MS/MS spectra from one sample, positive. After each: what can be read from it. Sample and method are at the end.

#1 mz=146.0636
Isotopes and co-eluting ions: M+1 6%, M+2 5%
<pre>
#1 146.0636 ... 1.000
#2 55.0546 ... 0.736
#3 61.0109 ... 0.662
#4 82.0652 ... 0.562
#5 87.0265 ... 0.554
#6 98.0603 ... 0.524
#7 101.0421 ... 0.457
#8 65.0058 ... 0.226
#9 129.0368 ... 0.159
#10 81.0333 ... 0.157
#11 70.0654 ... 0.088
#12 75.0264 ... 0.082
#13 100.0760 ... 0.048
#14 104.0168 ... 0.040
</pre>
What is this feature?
Peaks explained: 82.0652 C5H8N+, 61.0109 C2H5S+, 55.0546 C4H7+. Ion formula C6H12NOS+; adduct and structure open. Likely class: Sulfoxides. RT 899 s. Energy setting: 30.

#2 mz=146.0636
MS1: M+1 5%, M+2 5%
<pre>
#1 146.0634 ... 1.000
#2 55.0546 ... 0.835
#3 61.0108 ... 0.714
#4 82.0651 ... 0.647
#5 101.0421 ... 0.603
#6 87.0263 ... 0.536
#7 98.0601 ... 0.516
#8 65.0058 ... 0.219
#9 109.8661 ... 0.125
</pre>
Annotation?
Peaks explained: 101.0421 C5H9S+, 82.0651 C5H8N+, 61.0108 C2H5S+, 55.0546 C4H7+. Ion formula C6H12NOS+; adduct and structure open. Likely class: Sulfoxides. RT 889 s. Energy setting: 30.

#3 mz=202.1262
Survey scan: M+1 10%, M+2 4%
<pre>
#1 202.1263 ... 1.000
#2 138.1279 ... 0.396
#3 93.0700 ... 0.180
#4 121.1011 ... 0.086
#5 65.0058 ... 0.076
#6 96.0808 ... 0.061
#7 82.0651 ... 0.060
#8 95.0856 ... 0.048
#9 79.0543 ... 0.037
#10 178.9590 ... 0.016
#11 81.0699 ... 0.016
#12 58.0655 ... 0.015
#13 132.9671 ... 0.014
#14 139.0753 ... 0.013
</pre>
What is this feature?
Fragments: 138.1279 C9H16N+, 93.0700 C7H9+. Neutral formula C10H19NOS ([M+H]+); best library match 9-methanesulfinylnonanenitrile, SMILES C(CCCCCCCC#N)S(C)=O. Class: Organosulfur compounds > Sulfoxides. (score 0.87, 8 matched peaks). RT 897 s. Energy setting: 30.

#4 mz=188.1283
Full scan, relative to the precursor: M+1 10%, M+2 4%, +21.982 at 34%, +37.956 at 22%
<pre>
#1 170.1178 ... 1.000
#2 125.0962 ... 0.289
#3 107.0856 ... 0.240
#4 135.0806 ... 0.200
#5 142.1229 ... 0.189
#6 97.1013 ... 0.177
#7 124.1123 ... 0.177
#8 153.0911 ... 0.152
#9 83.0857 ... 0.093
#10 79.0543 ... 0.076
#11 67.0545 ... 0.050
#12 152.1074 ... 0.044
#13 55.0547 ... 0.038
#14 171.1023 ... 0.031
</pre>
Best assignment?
Fragments: 170.1178 C9H16NO2+, 125.0962 C8H13O+, 107.0856 C8H11+. C9H18NO3+; most likely C9H17NO3 as [M+H]+. No structure assigned. Likely class: Fatty Acyls. RT 891 s. Energy setting: 30.
Candidates for C9H17NO3 [M+H]+, with the chance of each: 0.33 9-amino-9-oxononanoic acid, NC(=O)CCCCCCCC(=O)O | 0.07 8-amino-7-oxononanoic acid, CC(N)C(=O)CCCCCC(=O)O | 0.05 8-amino-2-methyl-8-oxooctanoic acid, CC(CCCCCC(N)=O)C(=O)O | 0.55 not listed

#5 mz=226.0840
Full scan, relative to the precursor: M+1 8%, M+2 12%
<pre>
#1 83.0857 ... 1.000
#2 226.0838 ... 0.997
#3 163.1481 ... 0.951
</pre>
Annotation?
C9H17KNO3+; most likely C9H17NO3 as [M+K]+. No structure assigned. Likely class: Fatty Acyls. This ion alone may not settle the call. RT 894 s. Energy setting: 30.

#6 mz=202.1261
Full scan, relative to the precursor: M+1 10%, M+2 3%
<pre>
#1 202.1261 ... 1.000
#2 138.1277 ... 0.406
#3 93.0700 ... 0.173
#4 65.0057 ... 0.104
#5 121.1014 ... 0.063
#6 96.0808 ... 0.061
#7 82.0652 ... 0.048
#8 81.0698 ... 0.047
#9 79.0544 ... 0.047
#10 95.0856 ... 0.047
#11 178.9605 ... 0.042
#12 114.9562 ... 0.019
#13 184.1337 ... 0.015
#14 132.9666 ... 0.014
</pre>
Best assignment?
Fragment formulas: 138.1277 C9H16N+, 121.1014 C9H13+, 96.0808 C6H10N+, 93.0700 C7H9+. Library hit: 9-methanesulfinylnonanenitrile; C10H19NOS; [M+H]+; CS(=O)CCCCCCCCC#N. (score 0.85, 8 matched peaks). RT 884 s. Energy setting: 30.

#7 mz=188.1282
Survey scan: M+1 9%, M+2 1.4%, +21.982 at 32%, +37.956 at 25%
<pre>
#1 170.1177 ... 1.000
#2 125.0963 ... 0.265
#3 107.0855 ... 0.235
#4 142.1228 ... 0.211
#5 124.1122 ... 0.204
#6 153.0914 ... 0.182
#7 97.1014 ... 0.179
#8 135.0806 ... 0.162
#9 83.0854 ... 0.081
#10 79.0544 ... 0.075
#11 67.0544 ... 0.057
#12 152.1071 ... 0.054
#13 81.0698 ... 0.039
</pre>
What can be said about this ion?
Fragments: 170.1177 C9H16NO2+, 125.0963 C8H13O+, 107.0855 C8H11+. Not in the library, but it fragments like Azelaic acid (O=C(O)CCCCCCCC(=O)O) offset by -0.9840 = +HN -O. Formula C9H17NO3, [M+H]+. The formula is firmer than the structure. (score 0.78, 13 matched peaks). RT 885 s. Energy setting: 30.

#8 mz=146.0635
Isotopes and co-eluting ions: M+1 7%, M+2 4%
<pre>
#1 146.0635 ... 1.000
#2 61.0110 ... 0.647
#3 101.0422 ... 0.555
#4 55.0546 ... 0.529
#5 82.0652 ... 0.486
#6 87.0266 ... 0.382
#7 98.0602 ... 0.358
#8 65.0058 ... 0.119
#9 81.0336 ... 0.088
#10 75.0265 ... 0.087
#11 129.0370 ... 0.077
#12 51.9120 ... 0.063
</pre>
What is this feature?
Ion formula C6H12NOS+; adduct and structure open. Likely class: Sulfoxides. RT 886 s. Energy setting: 30.

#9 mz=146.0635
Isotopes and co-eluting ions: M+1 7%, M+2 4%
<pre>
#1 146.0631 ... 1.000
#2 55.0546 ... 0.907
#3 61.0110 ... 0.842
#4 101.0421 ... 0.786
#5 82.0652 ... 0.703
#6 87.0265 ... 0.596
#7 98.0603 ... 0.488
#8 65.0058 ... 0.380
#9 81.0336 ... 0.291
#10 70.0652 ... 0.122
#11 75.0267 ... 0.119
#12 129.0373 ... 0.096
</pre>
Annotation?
Assigned ions: 101.0421 C5H9S+, 98.0603 C5H8NO+, 87.0265 C4H7S+, 82.0652 C5H8N+, 61.0110 C2H5S+, 55.0546 C4H7+. Ion formula C6H12NOS+; adduct and structure open. RT 893 s. Energy setting: 30.

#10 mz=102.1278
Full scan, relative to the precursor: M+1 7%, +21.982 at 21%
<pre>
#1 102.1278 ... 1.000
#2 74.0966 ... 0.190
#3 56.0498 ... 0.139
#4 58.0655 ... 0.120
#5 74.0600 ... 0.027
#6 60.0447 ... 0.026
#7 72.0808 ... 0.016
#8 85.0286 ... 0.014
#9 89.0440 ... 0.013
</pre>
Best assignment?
Fragments: 74.0966 C4H12N+, 72.0808 C4H10N+, 58.0655 C3H8N+. C6H16N+; most likely C6H15N as [M+H]+. No structure assigned. RT 895 s. Energy setting: 30.
Candidates for C6H15N [M+H]+, with the chance of each: 0.44 Triethylamine, CCN(CC)CC | 0.56 not listed

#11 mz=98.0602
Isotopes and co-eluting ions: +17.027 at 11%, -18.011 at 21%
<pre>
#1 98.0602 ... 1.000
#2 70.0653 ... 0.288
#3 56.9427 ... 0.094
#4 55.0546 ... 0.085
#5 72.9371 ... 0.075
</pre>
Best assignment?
Fragments: 70.0653 C4H8N+, 55.0546 C4H7+. Ion formula C5H8NO+; adduct and structure open. May be an in-source fragment. RT 888 s. Energy setting: 30.

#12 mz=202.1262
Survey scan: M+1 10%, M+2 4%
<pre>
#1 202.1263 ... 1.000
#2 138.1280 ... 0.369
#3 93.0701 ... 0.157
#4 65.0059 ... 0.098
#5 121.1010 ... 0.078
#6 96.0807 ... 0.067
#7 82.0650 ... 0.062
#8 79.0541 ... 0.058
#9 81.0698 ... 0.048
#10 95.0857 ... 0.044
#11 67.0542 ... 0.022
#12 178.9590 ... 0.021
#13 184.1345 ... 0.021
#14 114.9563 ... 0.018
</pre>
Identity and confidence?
Fragment formulas: 138.1280 C9H16N+, 121.1010 C9H13+, 93.0701 C7H9+. Putatively 9-methanesulfinylnonanenitrile (C10H19NOS, [M+H]+): CS(=O)CCCCCCCCC#N Regioisomers cannot be ruled out by MS2. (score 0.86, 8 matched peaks). RT 881 s. Energy setting: 30.

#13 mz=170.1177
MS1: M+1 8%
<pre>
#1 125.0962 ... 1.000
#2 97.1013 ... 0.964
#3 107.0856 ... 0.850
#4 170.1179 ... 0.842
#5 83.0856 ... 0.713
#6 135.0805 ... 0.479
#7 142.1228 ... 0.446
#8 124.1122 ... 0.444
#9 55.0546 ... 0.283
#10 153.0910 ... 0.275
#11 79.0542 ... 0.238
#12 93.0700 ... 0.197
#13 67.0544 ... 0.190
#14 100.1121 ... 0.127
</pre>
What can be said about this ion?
Main product ions: 125.0962 C8H13O+, 97.1013 C7H13+. Ion formula C9H16NO2+; adduct and structure open. RT 883 s. Energy setting: 30.

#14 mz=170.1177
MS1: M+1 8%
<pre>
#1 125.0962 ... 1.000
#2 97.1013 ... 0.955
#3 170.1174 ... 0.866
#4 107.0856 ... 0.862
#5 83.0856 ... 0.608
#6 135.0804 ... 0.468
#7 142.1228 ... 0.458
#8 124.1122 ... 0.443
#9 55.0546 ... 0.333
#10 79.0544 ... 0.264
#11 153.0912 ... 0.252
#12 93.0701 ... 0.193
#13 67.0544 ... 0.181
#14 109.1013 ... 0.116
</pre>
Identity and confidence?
Fragment formulas: 125.0962 C8H13O+, 97.1013 C7H13+. Ion formula C9H16NO2+; adduct and structure open. RT 887 s. Energy setting: 30.

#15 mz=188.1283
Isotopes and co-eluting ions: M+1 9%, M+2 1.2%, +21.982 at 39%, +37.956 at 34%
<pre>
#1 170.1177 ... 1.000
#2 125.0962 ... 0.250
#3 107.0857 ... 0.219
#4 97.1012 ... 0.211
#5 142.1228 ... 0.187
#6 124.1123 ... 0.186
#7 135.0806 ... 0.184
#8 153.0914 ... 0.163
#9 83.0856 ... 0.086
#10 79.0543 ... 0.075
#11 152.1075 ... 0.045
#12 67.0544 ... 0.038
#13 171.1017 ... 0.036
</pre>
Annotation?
Fragment formulas: 170.1177 C9H16NO2+, 125.0962 C8H13O+, 107.0857 C8H11+. C9H18NO3+; most likely C9H17NO3 as [M+H]+. No structure assigned. Likely class: Fatty Acyls. RT 888 s. Energy setting: 30.
Candidates for C9H17NO3 [M+H]+, with the chance of each: 0.33 9-amino-9-oxononanoic acid, NC(=O)CCCCCCCC(=O)O | 0.07 8-amino-7-oxononanoic acid, CC(N)C(=O)CCCCCC(=O)O | 0.05 8-amino-2-methyl-8-oxooctanoic acid, CC(CCCCCC(N)=O)C(=O)O | 0.55 not listed

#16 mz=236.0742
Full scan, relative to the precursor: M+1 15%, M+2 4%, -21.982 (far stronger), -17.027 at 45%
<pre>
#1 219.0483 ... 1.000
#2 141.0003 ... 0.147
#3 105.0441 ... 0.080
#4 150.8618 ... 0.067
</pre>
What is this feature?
Peaks explained: 219.0483 C12H11O2S+, 141.0003 C6H5O2S+. [M+NH4]+ of C12H10O2S: Diphenylsulfone, O=S(=O)(c1ccccc1)c1ccccc1, or an isomer much like it. Likely class: Benzene and substituted derivatives. RT 893 s. Energy setting: 30.
Candidates for C12H10O2S [M+NH4]+, with the chance of each: 0.48 Diphenylsulfone, O=S(=O)(c1ccccc1)c1ccccc1 | 0.52 not listed

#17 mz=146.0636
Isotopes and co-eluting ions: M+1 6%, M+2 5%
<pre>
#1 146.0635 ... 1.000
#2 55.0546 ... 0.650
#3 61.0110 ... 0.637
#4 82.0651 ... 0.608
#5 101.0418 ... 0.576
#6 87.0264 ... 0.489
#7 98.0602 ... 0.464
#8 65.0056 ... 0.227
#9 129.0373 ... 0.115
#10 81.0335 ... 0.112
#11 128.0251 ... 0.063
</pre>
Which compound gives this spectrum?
Main product ions: 82.0651 C5H8N+, 61.0110 C2H5S+, 55.0546 C4H7+. Ion formula C6H12NOS+; adduct and structure open. Likely class: Sulfoxides. RT 896 s. Energy setting: 30.

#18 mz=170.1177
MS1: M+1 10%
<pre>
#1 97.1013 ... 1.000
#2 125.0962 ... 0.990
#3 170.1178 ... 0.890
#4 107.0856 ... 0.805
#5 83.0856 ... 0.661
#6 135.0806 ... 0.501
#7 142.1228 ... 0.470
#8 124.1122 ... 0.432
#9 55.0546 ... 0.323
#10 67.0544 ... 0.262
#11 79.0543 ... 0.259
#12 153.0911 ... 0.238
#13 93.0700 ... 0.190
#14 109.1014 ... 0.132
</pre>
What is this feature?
Main product ions: 125.0962 C8H13O+, 107.0856 C8H11+, 97.1013 C7H13+, 83.0856 C6H11+. Ion formula C9H16NO2+; adduct and structure open. RT 900 s. Energy setting: 30.

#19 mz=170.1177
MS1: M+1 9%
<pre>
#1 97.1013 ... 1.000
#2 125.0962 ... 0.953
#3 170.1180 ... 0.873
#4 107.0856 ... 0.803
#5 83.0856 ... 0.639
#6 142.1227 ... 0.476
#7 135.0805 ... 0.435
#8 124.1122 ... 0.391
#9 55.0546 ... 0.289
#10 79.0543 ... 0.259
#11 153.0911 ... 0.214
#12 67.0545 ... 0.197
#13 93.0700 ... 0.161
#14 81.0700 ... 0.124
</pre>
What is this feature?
Ion formula C9H16NO2+; adduct and structure open. RT 897 s. Energy setting: 30.

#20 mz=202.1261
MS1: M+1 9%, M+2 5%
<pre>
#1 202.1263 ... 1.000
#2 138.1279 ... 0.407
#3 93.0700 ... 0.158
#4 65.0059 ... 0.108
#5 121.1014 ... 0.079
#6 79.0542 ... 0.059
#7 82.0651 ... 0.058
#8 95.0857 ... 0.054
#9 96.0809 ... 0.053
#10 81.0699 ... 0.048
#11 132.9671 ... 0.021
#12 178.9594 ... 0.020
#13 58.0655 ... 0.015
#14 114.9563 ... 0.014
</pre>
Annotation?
Main product ions: 138.1279 C9H16N+, 121.1014 C9H13+, 93.0700 C7H9+, 79.0542 C6H7+. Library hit: 9-methanesulfinylnonanenitrile; C10H19NOS; [M+H]+; C(CCCCCCCC#N)S(C)=O. Belongs to Organosulfur compounds / Sulfoxides. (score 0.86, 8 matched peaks). RT 890 s. Energy setting: 30.

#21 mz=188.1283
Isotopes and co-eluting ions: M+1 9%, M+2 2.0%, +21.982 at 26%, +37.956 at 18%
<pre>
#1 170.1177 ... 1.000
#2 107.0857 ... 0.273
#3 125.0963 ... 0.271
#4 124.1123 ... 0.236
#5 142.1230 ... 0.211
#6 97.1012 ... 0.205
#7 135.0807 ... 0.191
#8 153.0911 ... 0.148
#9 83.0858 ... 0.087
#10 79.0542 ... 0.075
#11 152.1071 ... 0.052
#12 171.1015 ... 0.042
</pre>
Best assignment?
Peaks explained: 170.1177 C9H16NO2+, 142.1230 C8H16NO+, 125.0963 C8H13O+, 124.1123 C8H14N+, 107.0857 C8H11+, 97.1012 C7H13+. C9H18NO3+; most likely C9H17NO3 as [M+H]+. No structure assigned. RT 881 s. Energy setting: 30.
Candidates for C9H17NO3 [M+H]+, with the chance of each: 0.33 9-amino-9-oxononanoic acid, NC(=O)CCCCCCCC(=O)O | 0.07 8-amino-7-oxononanoic acid, CC(N)C(=O)CCCCCC(=O)O | 0.05 8-amino-2-methyl-8-oxooctanoic acid, CC(CCCCCC(N)=O)C(=O)O | 0.55 not listed

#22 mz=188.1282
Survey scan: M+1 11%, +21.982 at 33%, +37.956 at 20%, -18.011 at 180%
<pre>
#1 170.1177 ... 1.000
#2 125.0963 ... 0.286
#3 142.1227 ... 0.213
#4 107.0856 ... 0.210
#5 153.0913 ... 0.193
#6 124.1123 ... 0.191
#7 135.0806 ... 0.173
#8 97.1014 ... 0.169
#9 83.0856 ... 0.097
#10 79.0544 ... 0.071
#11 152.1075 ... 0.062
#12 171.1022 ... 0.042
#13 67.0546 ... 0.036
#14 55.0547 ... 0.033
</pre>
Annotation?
Assigned ions: 170.1177 C9H16NO2+, 153.0913 C9H13O2+, 142.1227 C8H16NO+, 125.0963 C8H13O+, 124.1123 C8H14N+, 107.0856 C8H11+. C9H18NO3+; most likely C9H17NO3 as [M+H]+. No structure assigned. Likely class: Fatty Acyls. RT 898 s. Energy setting: 30.
Candidates for C9H17NO3 [M+H]+, with the chance of each: 0.33 9-amino-9-oxononanoic acid, NC(=O)CCCCCCCC(=O)O | 0.07 8-amino-7-oxononanoic acid, CC(N)C(=O)CCCCCC(=O)O | 0.05 8-amino-2-methyl-8-oxooctanoic acid, CC(CCCCCC(N)=O)C(=O)O | 0.55 not listed

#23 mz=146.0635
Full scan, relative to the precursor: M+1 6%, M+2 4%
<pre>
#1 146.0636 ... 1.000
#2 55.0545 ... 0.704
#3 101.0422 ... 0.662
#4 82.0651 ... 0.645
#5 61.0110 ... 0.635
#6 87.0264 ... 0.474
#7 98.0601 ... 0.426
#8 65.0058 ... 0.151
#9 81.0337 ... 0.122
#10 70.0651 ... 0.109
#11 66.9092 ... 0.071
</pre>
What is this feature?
Assigned ions: 101.0422 C5H9S+, 82.0651 C5H8N+, 55.0545 C4H7+. Ion formula C6H12NOS+; adduct and structure open. Likely class: Sulfoxides. RT 883 s. Energy setting: 30.

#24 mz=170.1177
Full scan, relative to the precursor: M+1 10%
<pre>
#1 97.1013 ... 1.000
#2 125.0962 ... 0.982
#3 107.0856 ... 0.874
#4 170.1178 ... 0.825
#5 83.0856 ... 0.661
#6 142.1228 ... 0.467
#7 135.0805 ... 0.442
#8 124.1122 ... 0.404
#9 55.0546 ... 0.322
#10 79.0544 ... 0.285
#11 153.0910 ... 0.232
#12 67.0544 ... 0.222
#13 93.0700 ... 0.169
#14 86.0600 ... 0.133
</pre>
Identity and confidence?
Fragment formulas: 125.0962 C8H13O+, 107.0856 C8H11+, 97.1013 C7H13+. Ion formula C9H16NO2+; adduct and structure open. RT 894 s. Energy setting: 30.

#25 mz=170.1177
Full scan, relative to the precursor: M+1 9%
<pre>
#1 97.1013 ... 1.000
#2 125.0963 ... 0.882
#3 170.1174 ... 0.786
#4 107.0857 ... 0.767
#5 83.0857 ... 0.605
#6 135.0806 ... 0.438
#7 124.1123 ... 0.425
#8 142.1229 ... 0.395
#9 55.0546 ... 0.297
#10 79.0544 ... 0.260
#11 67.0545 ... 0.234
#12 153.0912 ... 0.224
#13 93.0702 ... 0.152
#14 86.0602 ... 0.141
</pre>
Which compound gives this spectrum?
Peaks explained: 125.0963 C8H13O+, 107.0857 C8H11+, 97.1013 C7H13+, 83.0857 C6H11+. Ion formula C9H16NO2+; adduct and structure open. RT 880 s. Energy setting: 30.

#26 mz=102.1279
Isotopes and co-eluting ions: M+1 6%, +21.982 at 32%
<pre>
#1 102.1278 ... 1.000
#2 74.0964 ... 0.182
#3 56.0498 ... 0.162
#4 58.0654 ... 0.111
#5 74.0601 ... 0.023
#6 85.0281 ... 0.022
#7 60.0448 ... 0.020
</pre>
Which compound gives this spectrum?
Fragment formulas: 74.0964 C4H12N+, 58.0654 C3H8N+. C6H16N+; most likely C6H15N as [M+H]+. No structure assigned. RT 889 s. Energy setting: 30.
Candidates for C6H15N [M+H]+, with the chance of each: 0.43 Triethylamine, CCN(CC)CC | 0.57 not listed

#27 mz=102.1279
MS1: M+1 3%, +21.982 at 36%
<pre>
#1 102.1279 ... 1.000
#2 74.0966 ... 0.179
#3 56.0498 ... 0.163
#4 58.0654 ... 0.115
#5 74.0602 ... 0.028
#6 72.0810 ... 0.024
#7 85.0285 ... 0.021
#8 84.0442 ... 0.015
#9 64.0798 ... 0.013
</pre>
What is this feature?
Main product ions: 74.0966 C4H12N+, 72.0810 C4H10N+, 58.0654 C3H8N+. C6H16N+; most likely C6H15N as [M+H]+. No structure assigned. Likely class: Organonitrogen compounds. RT 886 s. Energy setting: 30.
Candidates for C6H15N [M+H]+, with the chance of each: 0.44 Triethylamine, CCN(CC)CC | 0.56 not listed

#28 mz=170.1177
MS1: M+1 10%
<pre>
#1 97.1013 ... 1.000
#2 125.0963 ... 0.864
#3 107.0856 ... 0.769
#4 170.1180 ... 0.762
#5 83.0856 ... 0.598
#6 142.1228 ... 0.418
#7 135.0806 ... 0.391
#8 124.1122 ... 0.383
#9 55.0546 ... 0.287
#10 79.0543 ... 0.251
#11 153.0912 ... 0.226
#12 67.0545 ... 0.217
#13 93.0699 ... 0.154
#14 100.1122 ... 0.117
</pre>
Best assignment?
Ion formula C9H16NO2+; adduct and structure open. RT 890 s. Energy setting: 30.

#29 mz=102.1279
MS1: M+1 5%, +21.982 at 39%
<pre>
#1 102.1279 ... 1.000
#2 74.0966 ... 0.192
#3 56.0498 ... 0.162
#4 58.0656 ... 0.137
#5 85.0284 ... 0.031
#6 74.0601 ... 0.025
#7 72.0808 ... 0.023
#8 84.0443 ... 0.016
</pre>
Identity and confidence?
Fragment formulas: 74.0966 C4H12N+, 72.0808 C4H10N+, 58.0656 C3H8N+. C6H16N+; most likely C6H15N as [M+H]+. No structure assigned. Likely class: Organonitrogen compounds. RT 899 s. Energy setting: 30.
Candidates for C6H15N [M+H]+, with the chance of each: 0.44 Triethylamine, CCN(CC)CC | 0.56 not listed

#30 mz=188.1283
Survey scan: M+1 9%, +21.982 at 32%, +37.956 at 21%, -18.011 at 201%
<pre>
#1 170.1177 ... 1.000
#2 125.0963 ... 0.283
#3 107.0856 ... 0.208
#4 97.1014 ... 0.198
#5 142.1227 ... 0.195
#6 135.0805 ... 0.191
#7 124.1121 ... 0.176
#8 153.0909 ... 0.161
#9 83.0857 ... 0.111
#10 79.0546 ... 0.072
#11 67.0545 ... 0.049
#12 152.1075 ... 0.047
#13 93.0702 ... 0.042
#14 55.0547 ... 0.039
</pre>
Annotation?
Main product ions: 170.1177 C9H16NO2+, 125.0963 C8H13O+, 107.0856 C8H11+, 97.1014 C7H13+. C9H18NO3+; most likely C9H17NO3 as [M+H]+. No structure assigned. Likely class: Fatty Acyls. RT 895 s. Energy setting: 30.
Candidates for C9H17NO3 [M+H]+, with the chance of each: 0.33 9-amino-9-oxononanoic acid, NC(=O)CCCCCCCC(=O)O | 0.07 8-amino-7-oxononanoic acid, CC(N)C(=O)CCCCCC(=O)O | 0.05 8-amino-2-methyl-8-oxooctanoic acid, CC(CCCCCC(N)=O)C(=O)O | 0.55 not listed

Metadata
Source: Arabidopsis thaliana
Instrument: Thermo Q Exactive HF hybrid Orbitrap
This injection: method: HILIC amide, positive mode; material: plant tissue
Study: Arabidopsis Nit1 knockout metabolomics
